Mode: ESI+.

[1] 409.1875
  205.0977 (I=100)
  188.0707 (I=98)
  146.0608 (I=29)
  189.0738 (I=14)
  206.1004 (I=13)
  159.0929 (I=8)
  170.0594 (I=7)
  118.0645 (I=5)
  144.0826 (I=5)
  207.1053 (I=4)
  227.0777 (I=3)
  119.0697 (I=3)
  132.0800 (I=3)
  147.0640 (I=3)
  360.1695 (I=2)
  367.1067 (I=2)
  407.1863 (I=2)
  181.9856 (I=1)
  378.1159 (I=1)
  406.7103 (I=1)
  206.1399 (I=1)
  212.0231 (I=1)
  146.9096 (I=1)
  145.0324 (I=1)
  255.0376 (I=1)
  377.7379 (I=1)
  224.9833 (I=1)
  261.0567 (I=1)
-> Ion formula C22H25N4O4+; adduct and structure open. Retention 124 s.
Peaks: 118.0645: C8H8N+; 146.0608: C9H8NO+; 159.0929: C10H11N2+; 188.0707: C11H10NO2+; 205.0977: C11H13N2O2+

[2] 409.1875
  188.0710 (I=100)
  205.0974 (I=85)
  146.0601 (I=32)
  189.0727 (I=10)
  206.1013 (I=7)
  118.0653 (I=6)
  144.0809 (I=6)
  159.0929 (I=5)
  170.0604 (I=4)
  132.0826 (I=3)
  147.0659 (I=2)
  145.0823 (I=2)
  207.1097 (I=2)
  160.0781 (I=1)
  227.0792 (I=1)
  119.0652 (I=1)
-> Ion formula C22H25N4O4+; adduct and structure open. Retention 126 s.
Peaks: 118.0653: C8H8N+; 144.0809: C10H10N+; 146.0601: C9H8NO+; 159.0929: C10H11N2+; 170.0604: C11H8NO+; 188.0710: C11H10NO2+; 205.0974: C11H13N2O2+

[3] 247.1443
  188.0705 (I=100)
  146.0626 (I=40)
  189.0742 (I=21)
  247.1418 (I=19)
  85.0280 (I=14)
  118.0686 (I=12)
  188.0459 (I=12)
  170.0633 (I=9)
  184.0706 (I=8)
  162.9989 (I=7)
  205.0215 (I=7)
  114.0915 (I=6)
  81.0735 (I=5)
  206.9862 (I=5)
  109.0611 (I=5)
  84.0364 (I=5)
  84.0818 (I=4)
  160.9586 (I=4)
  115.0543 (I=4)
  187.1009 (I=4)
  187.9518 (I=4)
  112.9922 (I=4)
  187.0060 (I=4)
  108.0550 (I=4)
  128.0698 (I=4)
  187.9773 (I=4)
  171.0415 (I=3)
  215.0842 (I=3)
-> Ion formula C14H19N2O2+; adduct and structure open. Retention 131 s.
Peaks: 84.0818: C5H10N+; 85.0280: C4H5O2+; 114.0915: C6H12NO+; 115.0543: C9H7+; 188.0705: C11H10NO2+ loss of C3H9N; 247.1418: precursor

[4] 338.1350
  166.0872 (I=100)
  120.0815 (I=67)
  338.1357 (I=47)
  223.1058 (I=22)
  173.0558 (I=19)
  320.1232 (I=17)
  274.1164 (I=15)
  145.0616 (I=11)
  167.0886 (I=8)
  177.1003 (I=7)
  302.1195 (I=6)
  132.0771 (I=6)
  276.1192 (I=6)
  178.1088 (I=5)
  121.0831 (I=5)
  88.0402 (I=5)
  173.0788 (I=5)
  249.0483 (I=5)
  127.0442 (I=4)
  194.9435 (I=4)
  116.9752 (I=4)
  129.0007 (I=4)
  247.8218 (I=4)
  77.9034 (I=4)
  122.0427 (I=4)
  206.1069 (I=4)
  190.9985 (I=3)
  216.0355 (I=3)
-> Likely formula C15H19N3O6 ([M+H]+, ion C15H20N3O6+). Retention 138 s.
Peaks: 88.0402: C3H6NO2+; 120.0815: C8H10N+; 132.0771: C4H10N3O2+; 145.0616: C5H9N2O3+; 166.0872: C9H12NO2+; 173.0558: C6H9N2O4+; 274.1164: C11H18N2O6+•; 338.1357: precursor
Chance of each structure for C15H19N3O6 [M+H]+: Asp-Gly-Phe, NC(CC(=O)O)C(=O)NCC(=O)NC(Cc1ccccc1)C(=O)O (0.61); other (0.39)

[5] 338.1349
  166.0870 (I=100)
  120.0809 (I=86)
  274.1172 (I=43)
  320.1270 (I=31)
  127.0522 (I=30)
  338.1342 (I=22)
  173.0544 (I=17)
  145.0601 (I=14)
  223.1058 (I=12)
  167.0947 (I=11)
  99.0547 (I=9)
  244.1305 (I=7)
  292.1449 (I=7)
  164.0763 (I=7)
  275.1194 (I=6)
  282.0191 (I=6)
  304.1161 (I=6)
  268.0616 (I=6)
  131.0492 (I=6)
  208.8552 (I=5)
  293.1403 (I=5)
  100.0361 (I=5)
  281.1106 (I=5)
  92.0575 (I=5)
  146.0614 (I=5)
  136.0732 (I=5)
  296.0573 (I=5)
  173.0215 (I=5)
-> Likely formula C15H19N3O6 ([M+H]+, ion C15H20N3O6+). Retention 139 s.
Peaks: 99.0547: C4H7N2O+; 120.0809: C8H10N+; 131.0492: C9H7O+; 145.0601: C5H9N2O3+; 166.0870: C9H12NO2+; 167.0947: C9H13NO2+•; 274.1172: C11H18N2O6+•; 338.1342: precursor
Chance of each structure for C15H19N3O6 [M+H]+: Asp-Gly-Phe, NC(CC(=O)O)C(=O)NCC(=O)NC(Cc1ccccc1)C(=O)O (0.61); other (0.39)

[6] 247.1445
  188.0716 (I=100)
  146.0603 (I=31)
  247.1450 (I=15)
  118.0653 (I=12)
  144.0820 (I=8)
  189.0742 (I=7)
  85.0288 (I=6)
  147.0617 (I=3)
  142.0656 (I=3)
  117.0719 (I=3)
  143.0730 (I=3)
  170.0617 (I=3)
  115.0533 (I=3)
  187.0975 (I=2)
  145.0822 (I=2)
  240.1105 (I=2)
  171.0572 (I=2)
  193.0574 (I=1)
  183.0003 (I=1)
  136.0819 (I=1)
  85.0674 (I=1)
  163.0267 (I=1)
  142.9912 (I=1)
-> Ion formula C14H19N2O2+; adduct and structure open. Retention 140 s.
Peaks: 85.0288: C4H5O2+; 118.0653: C8H8N+; 144.0820: C10H10N+; 146.0603: C9H8NO+; 188.0716: C11H10NO2+ loss of C3H9N; 247.1450: precursor

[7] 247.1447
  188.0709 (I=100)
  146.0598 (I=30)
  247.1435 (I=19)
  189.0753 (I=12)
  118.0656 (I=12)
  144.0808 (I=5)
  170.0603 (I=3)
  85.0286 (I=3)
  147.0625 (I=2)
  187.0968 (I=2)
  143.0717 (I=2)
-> Ion formula C14H19N2O2+; adduct and structure open. Retention 142 s.
Peaks: 118.0656: C8H8N+; 144.0808: C10H10N+; 146.0598: C9H8NO+; 188.0709: C11H10NO2+ loss of C3H9N; 247.1435: precursor

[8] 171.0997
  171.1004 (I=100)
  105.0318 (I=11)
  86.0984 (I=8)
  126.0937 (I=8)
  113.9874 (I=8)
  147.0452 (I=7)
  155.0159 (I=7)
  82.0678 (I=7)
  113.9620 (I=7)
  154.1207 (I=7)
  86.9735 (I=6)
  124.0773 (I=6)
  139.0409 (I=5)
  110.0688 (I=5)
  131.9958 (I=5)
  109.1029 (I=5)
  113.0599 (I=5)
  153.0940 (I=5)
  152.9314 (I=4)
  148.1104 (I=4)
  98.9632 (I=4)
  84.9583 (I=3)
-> Not annotated. Retention 145 s.

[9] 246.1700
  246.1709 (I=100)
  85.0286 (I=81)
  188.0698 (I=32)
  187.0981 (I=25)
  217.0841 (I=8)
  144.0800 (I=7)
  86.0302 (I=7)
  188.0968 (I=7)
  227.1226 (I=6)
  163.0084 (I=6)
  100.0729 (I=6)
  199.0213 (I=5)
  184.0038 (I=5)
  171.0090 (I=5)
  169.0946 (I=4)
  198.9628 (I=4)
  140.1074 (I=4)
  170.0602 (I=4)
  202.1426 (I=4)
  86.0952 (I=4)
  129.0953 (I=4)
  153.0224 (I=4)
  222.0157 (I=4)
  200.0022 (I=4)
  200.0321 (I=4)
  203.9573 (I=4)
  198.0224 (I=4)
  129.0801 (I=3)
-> Ion formula C12H24NO4+; adduct and structure open. Retention 147 s.
Peaks: 85.0286: C4H5O2+; 140.1074: C8H14NO+; 144.0800: C10H10N+; 246.1709: precursor

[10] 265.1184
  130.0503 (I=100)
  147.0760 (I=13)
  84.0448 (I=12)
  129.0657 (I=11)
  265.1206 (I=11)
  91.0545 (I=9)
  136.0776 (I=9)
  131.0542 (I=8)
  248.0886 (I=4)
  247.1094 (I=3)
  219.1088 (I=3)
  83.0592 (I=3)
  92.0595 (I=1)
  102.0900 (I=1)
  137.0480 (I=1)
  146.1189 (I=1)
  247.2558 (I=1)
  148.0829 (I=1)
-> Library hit: Phenylacetylglutamine; C13H16N2O4; [M+H]+; NC(=O)CCC(NC(=O)Cc1ccccc1)C(=O)O. Retention 149 s.
Peaks: 84.0448: C4H6NO+; 91.0545: C7H7+ benzyl/tropylium; 129.0657: C5H9N2O2+; 130.0503: C5H8NO3+; 147.0760: C5H11N2O3+; 265.1206: precursor

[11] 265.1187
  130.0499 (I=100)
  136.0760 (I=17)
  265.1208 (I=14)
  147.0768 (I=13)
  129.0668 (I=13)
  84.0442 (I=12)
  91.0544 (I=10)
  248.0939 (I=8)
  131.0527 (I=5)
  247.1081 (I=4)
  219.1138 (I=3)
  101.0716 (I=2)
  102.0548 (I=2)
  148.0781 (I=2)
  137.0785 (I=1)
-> Neutral formula C13H16N2O4 ([M+H]+); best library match Phenylacetylglutamine, SMILES NC(=O)CCC(NC(=O)Cc1ccccc1)C(=O)O. Retention 151 s.
Peaks: 84.0442: C4H6NO+; 91.0544: C7H7+ benzyl/tropylium; 101.0716: C4H9N2O+; 102.0548: C4H8NO2+; 129.0668: C5H9N2O2+; 130.0499: C5H8NO3+; 136.0760: C8H10NO+; 147.0768: C5H11N2O3+; 219.1138: C12H15N2O2+ loss of CH2O2; 247.1081: C13H15N2O3+ loss of H2O; 265.1208: precursor

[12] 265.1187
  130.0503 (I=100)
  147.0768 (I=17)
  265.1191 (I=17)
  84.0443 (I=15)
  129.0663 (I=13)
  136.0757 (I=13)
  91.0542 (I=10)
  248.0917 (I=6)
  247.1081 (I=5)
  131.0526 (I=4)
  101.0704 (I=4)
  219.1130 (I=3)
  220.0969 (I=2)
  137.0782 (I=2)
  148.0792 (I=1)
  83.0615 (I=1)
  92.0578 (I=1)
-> [M+H]+ of Phenylacetylglutamine (C13H16N2O4); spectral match. NC(=O)CCC(NC(=O)Cc1ccccc1)C(=O)O. Retention 152 s.
Peaks: 84.0443: C4H6NO+; 91.0542: C7H7+ benzyl/tropylium; 101.0704: C4H9N2O+; 129.0663: C5H9N2O2+; 130.0503: C5H8NO3+; 136.0757: C8H10NO+; 147.0768: C5H11N2O3+; 219.1130: C12H15N2O2+ loss of CH2O2; 247.1081: C13H15N2O3+ loss of H2O; 248.0917: C13H14NO4+ loss of NH3; 265.1191: precursor

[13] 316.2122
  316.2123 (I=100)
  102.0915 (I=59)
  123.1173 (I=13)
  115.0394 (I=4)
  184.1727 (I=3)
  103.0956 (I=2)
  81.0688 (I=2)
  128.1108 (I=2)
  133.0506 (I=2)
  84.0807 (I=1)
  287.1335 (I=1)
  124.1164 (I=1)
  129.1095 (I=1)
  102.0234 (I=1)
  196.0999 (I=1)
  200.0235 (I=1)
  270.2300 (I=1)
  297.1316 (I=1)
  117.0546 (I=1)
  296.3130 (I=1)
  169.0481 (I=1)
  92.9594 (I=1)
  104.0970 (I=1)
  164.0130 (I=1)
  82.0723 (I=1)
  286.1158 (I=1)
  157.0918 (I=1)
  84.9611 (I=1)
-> Likely formula C16H29NO5 ([M+H]+, ion C16H30NO5+). Likely class: Fatty Acyls. Retention 154 s.
Peaks: 102.0915: C5H12NO+; 115.0394: C5H7O3+; 123.1173: C9H15+; 316.2123: precursor
Chance of each structure for C16H29NO5 [M+H]+: COC(=O)CCC(=O)OCCN1C(C)(C)CC(O)CC1(C)C (0.09); CC1(C)CC(OC(=O)CCCC(=O)O)CC(C)(C)N1CCO (in silico) (0.03); COC(=O)CCC(=O)OC1CC(C)(C)N(CCO)C(C)(C)C1 (in silico) (0.03); other (0.85)

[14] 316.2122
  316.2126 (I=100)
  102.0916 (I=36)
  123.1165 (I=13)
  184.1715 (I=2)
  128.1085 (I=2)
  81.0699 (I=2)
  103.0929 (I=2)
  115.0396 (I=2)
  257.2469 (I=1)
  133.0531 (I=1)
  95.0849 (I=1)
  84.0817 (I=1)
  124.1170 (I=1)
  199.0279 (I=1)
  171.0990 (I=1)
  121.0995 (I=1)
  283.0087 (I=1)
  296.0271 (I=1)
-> Likely formula C16H29NO5 ([M+H]+, ion C16H30NO5+). Retention 155 s.
Peaks: 81.0699: C6H9+; 102.0916: C5H12NO+; 115.0396: C5H7O3+; 123.1165: C9H15+; 316.2126: precursor
Chance of each structure for C16H29NO5 [M+H]+: COC(=O)CCC(=O)OCCN1C(C)(C)CC(O)CC1(C)C (0.09); CC1(C)CC(OC(=O)CCCC(=O)O)CC(C)(C)N1CCO (in silico) (0.03); COC(=O)CCC(=O)OC1CC(C)(C)N(CCO)C(C)(C)C1 (in silico) (0.03); other (0.85)

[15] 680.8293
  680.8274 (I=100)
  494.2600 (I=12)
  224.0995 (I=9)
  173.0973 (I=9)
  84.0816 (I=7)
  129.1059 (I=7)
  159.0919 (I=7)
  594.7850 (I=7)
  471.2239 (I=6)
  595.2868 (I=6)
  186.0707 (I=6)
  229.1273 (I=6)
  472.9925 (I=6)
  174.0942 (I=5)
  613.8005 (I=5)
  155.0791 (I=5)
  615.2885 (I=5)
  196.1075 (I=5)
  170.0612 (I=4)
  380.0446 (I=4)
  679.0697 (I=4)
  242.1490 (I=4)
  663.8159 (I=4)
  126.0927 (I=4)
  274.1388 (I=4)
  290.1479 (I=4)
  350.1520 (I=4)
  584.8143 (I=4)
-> No confident match or formula. Retention 156 s.

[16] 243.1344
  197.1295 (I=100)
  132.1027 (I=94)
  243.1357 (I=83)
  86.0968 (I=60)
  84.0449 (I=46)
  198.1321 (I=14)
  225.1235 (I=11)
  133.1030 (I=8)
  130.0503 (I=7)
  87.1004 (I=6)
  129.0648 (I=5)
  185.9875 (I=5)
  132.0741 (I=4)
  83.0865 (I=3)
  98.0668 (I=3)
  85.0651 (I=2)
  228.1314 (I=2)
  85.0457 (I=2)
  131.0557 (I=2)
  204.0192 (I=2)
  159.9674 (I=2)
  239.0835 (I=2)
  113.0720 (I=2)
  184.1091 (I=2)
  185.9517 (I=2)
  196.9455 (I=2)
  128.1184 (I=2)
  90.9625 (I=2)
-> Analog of Pyroglutamylvaline (CC(C)C(NC(=O)C1CCC(=O)N1)C(=O)O); mass difference +14.0157, +CH2. Ion C11H19N2O4+, neutral C11H18N2O4. The link is tentative. Retention 165 s.
Peaks: 83.0865: C6H11+; 84.0449: C4H6NO+; 86.0968: C5H12N+; 132.1027: C6H14NO2+; 197.1295: C10H17N2O2+ loss of CH2O2; 225.1235: C11H17N2O3+ loss of H2O; 243.1357: precursor

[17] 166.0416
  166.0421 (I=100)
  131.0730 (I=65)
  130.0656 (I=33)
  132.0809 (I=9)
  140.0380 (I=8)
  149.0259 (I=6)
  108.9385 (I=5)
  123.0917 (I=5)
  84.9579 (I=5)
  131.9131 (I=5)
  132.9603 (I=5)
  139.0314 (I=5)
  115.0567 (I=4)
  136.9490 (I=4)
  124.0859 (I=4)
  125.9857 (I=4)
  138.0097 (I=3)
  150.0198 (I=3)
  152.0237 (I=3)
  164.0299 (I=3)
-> Ion formula C9H9ClN+; adduct and structure open. May be an in-source fragment. Retention 187 s.
Peaks: 130.0656: C9H8N+ loss of HCl; 131.0730: C9H9N+•; 139.0314: C8H8Cl+ loss of HCN; 140.0380: C8H9Cl+•; 166.0421: precursor

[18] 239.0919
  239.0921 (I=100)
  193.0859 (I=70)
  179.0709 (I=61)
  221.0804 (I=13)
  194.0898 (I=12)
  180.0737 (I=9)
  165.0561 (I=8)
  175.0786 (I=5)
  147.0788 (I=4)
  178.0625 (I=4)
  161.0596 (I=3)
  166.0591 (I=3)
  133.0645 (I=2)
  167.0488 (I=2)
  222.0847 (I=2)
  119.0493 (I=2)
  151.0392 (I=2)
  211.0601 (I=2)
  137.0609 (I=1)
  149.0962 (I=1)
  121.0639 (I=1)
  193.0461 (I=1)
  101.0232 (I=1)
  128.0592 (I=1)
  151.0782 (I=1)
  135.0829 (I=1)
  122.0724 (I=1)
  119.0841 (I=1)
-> Ion formula C12H15O5+; adduct and structure open. Retention 201 s.
Peaks: 161.0596: C10H9O2+ loss of C2H6O3; 179.0709: C10H11O3+ loss of C2H4O2; 193.0859: C11H13O3+ loss of CH2O2; 221.0804: C12H13O4+ loss of H2O; 239.0921: precursor

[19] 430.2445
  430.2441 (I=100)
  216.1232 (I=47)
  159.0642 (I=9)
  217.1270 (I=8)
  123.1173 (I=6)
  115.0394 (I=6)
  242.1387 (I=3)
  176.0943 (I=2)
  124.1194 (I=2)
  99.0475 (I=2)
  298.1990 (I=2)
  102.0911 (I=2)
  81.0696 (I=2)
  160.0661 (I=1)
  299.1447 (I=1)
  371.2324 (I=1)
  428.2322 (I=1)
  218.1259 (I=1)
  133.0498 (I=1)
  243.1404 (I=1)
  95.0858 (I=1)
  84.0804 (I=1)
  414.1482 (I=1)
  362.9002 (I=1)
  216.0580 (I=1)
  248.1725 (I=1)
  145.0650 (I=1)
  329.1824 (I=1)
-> Likely formula C21H35NO8 ([M+H]+, ion C21H36NO8+). Likely class: Carboxylic acids and derivatives. Retention 205 s.
Peaks: 115.0394: C5H7O3+; 123.1173: C9H15+; 216.1232: C10H18NO4+; 242.1387: C12H20NO4+; 430.2441: precursor
Chance of each structure for C21H35NO8 [M+H]+: COC(=O)CCC(=O)OCCN1C(C)(C)CC(OC(=O)CCC(=O)OC)CC1(C)C (0.55); other (0.45)

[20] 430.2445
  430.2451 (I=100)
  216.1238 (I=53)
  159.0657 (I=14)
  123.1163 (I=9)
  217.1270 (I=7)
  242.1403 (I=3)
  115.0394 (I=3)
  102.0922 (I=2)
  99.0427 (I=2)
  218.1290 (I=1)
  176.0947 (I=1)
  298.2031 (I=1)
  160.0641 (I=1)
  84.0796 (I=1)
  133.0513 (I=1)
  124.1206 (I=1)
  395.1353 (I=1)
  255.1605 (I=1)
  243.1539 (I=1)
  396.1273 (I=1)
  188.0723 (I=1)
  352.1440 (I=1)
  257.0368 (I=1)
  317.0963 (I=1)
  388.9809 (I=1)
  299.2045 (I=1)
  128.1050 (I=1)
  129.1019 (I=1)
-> Likely formula C21H35NO8 ([M+H]+, ion C21H36NO8+). Retention 207 s.
Peaks: 115.0394: C5H7O3+; 123.1163: C9H15+; 159.0657: C7H11O4+; 216.1238: C10H18NO4+; 430.2451: precursor
Chance of each structure for C21H35NO8 [M+H]+: COC(=O)CCC(=O)OCCN1C(C)(C)CC(OC(=O)CCC(=O)OC)CC1(C)C (0.55); other (0.45)

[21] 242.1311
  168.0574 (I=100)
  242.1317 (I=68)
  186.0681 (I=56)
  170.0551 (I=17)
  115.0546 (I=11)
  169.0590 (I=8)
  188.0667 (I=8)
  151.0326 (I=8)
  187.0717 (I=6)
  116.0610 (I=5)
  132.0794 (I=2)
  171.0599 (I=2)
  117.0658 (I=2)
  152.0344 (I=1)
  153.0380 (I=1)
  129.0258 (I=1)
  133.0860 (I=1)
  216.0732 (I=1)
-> [M+H]+ of C13H20ClNO: threo-Dihydrobupropion, CC(NC(C)(C)C)C(O)c1cccc(Cl)c1. Retention 215 s.
Peaks: 115.0546: C9H7+; 168.0574: C9H11ClN+ loss of C4H10O; 186.0681: C9H13ClNO+ loss of C4H8; 242.1317: precursor
Chance of each structure for C13H20ClNO [M+H]+: threo-Dihydrobupropion, CC(NC(C)(C)C)C(O)c1cccc(Cl)c1 (0.96); other (0.04)

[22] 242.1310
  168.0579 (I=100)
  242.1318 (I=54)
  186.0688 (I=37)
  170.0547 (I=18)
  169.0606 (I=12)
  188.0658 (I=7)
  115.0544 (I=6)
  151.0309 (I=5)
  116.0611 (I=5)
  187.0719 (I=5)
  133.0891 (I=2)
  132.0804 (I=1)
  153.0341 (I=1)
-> [M+H]+ of C13H20ClNO: threo-Dihydrobupropion, CC(NC(C)(C)C)C(O)c1cccc(Cl)c1. Retention 220 s.
Peaks: 115.0544: C9H7+; 168.0579: C9H11ClN+ loss of C4H10O; 186.0688: C9H13ClNO+ loss of C4H8; 242.1318: precursor
Chance of each structure for C13H20ClNO [M+H]+: threo-Dihydrobupropion, CC(NC(C)(C)C)C(O)c1cccc(Cl)c1 (0.96); other (0.04)

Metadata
Sample origin: Homo sapiens
Acquired on: maXis 4G
Preparation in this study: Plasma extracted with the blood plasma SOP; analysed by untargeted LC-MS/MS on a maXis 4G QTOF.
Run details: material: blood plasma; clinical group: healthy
Project: Nobel twin study blood plasma
Tags: blood, serum, twins, NAFLD, Cirrhosis
Accession: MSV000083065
